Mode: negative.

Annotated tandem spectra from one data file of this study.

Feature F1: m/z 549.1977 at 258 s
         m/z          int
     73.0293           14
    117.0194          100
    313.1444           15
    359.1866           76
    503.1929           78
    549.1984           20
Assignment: Fragment formulas: 503.1929 C26H31O10-, 359.1866 C21H27O5-, 117.0194 C4H5O4-. Composition C27H33O12-; not identified further. Estimated probability 0.99.

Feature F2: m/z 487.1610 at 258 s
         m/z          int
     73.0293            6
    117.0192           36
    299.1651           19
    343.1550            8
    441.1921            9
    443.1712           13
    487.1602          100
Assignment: Peaks explained: 443.1712 C24H27O8-, 343.1550 C20H23O5-, 299.1651 C19H23O3-, 117.0192 C4H5O4-, 73.0293 C3H5O2-. Ion C25H27O10-, likely [M-H]- of C25H28O10; structure open. Estimated probability 0.76.

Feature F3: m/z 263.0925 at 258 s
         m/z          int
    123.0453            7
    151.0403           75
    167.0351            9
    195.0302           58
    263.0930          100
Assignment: Main product ions: 195.0302 C9H7O5-, 167.0351 C8H7O4-, 151.0403 C8H7O3-, 123.0453 C7H7O2-. Ion C14H15O5-, likely [M-H]- of C14H16O5; structure open. Estimated probability 0.98.

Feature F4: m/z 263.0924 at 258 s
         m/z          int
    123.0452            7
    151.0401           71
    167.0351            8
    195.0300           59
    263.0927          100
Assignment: Assigned ions: 195.0300 C9H7O5-, 151.0401 C8H7O3-. Ion C14H15O5-, likely [M-H]- of C14H16O5; structure open. Estimated probability 0.98.

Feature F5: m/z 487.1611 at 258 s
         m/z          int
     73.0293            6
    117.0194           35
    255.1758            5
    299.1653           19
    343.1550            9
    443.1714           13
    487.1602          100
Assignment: Main product ions: 443.1714 C24H27O8-, 299.1653 C19H23O3-, 117.0194 C4H5O4-. Ion C25H27O10-, likely [M-H]- of C25H28O10; structure open. Estimated probability 0.76.

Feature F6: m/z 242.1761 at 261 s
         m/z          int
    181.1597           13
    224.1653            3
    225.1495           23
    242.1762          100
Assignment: Peaks explained: 225.1495 C13H21O3-, 224.1653 C13H22NO2-, 181.1597 C12H21O-. Ion C13H24NO3-, likely [M-H]- of C13H25NO3; structure open. Likely class: Fatty Acyls. Estimated probability 1.00.
Possible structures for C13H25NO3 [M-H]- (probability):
  13-amino-13-oxotridecanoic acid, NC(=O)CCCCCCCCCCCC(=O)O (in silico) 0.17
  not listed 0.83

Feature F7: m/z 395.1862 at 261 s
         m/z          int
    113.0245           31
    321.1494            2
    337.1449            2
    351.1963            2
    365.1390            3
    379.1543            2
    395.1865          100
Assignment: Fragments: 365.1390 C22H21O5-, 113.0245 C5H5O3-. Composition C24H27O5-; not identified further. Estimated probability 0.99.

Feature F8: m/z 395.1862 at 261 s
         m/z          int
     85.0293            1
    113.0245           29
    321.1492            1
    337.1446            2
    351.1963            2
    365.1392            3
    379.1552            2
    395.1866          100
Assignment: Peaks explained: 365.1392 C22H21O5-, 113.0245 C5H5O3-. Composition C24H27O5-; not identified further. Estimated probability 0.99.

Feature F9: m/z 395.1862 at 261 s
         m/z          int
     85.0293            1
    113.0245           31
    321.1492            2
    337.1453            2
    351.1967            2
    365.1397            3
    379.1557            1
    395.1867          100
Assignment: Fragment formulas: 365.1397 C22H21O5-, 351.1967 C23H27O3-, 337.1453 C21H21O4-, 113.0245 C5H5O3-. Composition C24H27O5-; not identified further. Estimated probability 0.99.

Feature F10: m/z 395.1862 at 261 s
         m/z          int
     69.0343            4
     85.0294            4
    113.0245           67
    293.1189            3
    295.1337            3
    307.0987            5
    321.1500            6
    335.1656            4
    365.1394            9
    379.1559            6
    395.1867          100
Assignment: Fragment formulas: 379.1559 C23H23O5-, 365.1394 C22H21O5-, 321.1500 C21H21O3-, 307.0987 C19H15O4-, 113.0245 C5H5O3-, 85.0294 C4H5O2-. Composition C24H27O5-; not identified further. Estimated probability 0.99.

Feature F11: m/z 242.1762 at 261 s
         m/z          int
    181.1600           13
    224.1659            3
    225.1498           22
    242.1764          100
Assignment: Peaks explained: 225.1498 C13H21O3-, 224.1659 C13H22NO2-, 181.1600 C12H21O-. Ion C13H24NO3-, likely [M-H]- of C13H25NO3; structure open. Likely class: Fatty Acyls. Estimated probability 1.00.
Possible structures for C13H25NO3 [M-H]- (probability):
  13-amino-13-oxotridecanoic acid, NC(=O)CCCCCCCCCCCC(=O)O (in silico) 0.17
  not listed 0.83

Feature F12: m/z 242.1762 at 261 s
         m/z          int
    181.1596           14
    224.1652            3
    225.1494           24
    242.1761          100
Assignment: Fragments: 225.1494 C13H21O3-, 224.1652 C13H22NO2-, 181.1596 C12H21O-. Ion C13H24NO3-, likely [M-H]- of C13H25NO3; structure open. Likely class: Fatty Acyls. Estimated probability 1.00.
Possible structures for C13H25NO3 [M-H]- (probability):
  13-amino-13-oxotridecanoic acid, NC(=O)CCCCCCCCCCCC(=O)O (in silico) 0.17
  not listed 0.83

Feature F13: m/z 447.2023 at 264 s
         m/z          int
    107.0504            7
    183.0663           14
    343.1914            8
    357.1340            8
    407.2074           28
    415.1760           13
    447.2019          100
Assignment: Peaks explained: 415.1760 C23H27O7-, 357.1340 C20H21O6-, 343.1914 C21H27O4-, 183.0663 C9H11O4-. Ion C24H31O8-, likely [M-H]- of C24H32O8; structure open. Estimated probability 0.73.

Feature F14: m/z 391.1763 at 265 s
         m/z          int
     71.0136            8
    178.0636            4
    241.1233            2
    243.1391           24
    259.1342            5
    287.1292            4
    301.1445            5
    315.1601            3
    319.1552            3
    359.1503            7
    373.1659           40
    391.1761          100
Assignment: Composition C21H27O7-; not identified further. Estimated probability 1.00.

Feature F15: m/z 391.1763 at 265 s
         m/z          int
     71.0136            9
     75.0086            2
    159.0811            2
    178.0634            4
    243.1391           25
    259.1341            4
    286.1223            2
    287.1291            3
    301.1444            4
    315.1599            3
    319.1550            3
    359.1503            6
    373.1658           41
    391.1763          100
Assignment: Assigned ions: 373.1658 C21H25O6-, 243.1391 C16H19O2-. Composition C21H27O7-; not identified further. Estimated probability 1.00.

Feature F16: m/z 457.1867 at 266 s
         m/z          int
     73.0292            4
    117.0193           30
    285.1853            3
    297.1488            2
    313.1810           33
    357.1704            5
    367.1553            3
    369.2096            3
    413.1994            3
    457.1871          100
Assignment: Assigned ions: 357.1704 C21H25O5-, 313.1810 C20H25O3-, 117.0193 C4H5O4-, 73.0292 C3H5O2-. Composition C25H29O8-; not identified further. Estimated probability 0.98.

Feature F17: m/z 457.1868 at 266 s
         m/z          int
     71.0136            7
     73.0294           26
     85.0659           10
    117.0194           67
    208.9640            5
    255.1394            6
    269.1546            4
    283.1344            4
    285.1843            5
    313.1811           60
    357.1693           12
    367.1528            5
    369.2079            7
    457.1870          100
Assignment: Peaks explained: 313.1811 C20H25O3-, 117.0194 C4H5O4-. Composition C25H29O8-; not identified further. Estimated probability 0.98.

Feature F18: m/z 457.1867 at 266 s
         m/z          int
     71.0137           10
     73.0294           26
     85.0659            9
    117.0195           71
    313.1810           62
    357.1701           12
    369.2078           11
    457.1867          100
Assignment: Fragments: 357.1701 C21H25O5-, 313.1810 C20H25O3-, 117.0195 C4H5O4-, 73.0294 C3H5O2-. Composition C25H29O8-; not identified further. Estimated probability 0.98.

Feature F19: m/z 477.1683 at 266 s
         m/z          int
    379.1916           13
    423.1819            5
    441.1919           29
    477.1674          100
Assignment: Fragment formulas: 441.1919 C25H29O7-, 423.1819 C25H27O6-, 379.1916 C24H27O4-. Composition C25H30ClO7-; not identified further. Estimated probability 0.97.

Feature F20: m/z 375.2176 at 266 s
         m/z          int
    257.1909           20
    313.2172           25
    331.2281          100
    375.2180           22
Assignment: Fragment formulas: 331.2281 C21H31O3-, 313.2172 C21H29O2-, 257.1909 C18H25O-. Ion C22H31O5-, likely [M-H]- of C22H32O5; structure open. Estimated probability 0.99.

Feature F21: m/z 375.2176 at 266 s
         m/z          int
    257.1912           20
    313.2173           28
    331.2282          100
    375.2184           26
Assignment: Fragments: 331.2282 C21H31O3-, 313.2173 C21H29O2-, 257.1912 C18H25O-. Ion C22H31O5-, likely [M-H]- of C22H32O5; structure open. Estimated probability 0.99.

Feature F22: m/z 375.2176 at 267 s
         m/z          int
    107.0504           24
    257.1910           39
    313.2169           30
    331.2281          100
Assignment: Fragments: 331.2281 C21H31O3-, 257.1910 C18H25O-. Ion C22H31O5-, likely [M-H]- of C22H32O5; structure open. Estimated probability 0.99.

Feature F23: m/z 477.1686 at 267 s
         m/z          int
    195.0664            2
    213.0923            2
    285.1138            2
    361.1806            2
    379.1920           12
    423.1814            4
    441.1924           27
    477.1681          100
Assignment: Main product ions: 441.1924 C25H29O7-, 423.1814 C25H27O6-, 379.1920 C24H27O4-, 361.1806 C24H25O3-, 213.0923 C14H13O2-, 195.0664 C10H11O4-. Composition C25H30ClO7-; not identified further. Estimated probability 0.97.

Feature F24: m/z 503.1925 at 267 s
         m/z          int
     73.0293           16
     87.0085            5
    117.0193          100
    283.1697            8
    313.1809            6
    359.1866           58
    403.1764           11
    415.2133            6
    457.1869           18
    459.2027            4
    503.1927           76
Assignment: Fragments: 457.1869 C25H29O8-, 359.1866 C21H27O5-, 117.0193 C4H5O4-. Composition C26H31O10-; not identified further. Estimated probability 1.00.

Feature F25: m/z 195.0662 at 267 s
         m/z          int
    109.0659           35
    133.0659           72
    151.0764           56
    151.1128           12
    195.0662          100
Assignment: Peaks explained: 151.0764 C9H11O2-, 133.0659 C9H9O-, 109.0659 C7H9O-. Ion C10H11O4-, likely [M-H]- of C10H12O4; structure open. Estimated probability 0.99.

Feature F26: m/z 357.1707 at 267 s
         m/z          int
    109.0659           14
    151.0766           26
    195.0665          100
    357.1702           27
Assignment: Fragment formulas: 195.0665 C10H11O4-, 151.0766 C9H11O2-, 109.0659 C7H9O-. Composition C21H25O5-; not identified further. May be an in-source fragment. Estimated probability 1.00.

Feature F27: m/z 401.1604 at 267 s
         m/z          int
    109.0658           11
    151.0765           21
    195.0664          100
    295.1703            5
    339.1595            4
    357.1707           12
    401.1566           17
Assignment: Peaks explained: 357.1707 C21H25O5-, 195.0664 C10H11O4-, 151.0765 C9H11O2-. Composition C22H25O7-; not identified further. Likely class: Depsides and depsidones. Estimated probability 1.00.

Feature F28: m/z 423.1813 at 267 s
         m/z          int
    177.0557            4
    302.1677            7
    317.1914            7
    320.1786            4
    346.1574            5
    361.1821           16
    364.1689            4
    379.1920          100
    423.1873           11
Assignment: Peaks explained: 379.1920 C24H27O4-, 361.1821 C24H25O3-. Composition C25H27O6-; not identified further. Estimated probability 0.97.

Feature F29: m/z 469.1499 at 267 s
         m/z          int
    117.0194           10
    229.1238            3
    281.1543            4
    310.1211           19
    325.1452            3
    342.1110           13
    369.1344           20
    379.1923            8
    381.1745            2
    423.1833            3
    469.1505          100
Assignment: Fragment formulas: 369.1344 C21H21O6-, 325.1452 C20H21O4-, 281.1543 C19H21O2-, 229.1238 C15H17O2-, 117.0194 C4H5O4-. Ion formula probably C25H25O9-. Estimated probability 0.68.

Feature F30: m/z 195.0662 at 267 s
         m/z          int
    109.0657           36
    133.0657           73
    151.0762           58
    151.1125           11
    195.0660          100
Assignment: Assigned ions: 151.0762 C9H11O2-, 133.0657 C9H9O-, 109.0657 C7H9O-. Ion C10H11O4-, likely [M-H]- of C10H12O4; structure open. Estimated probability 0.99.
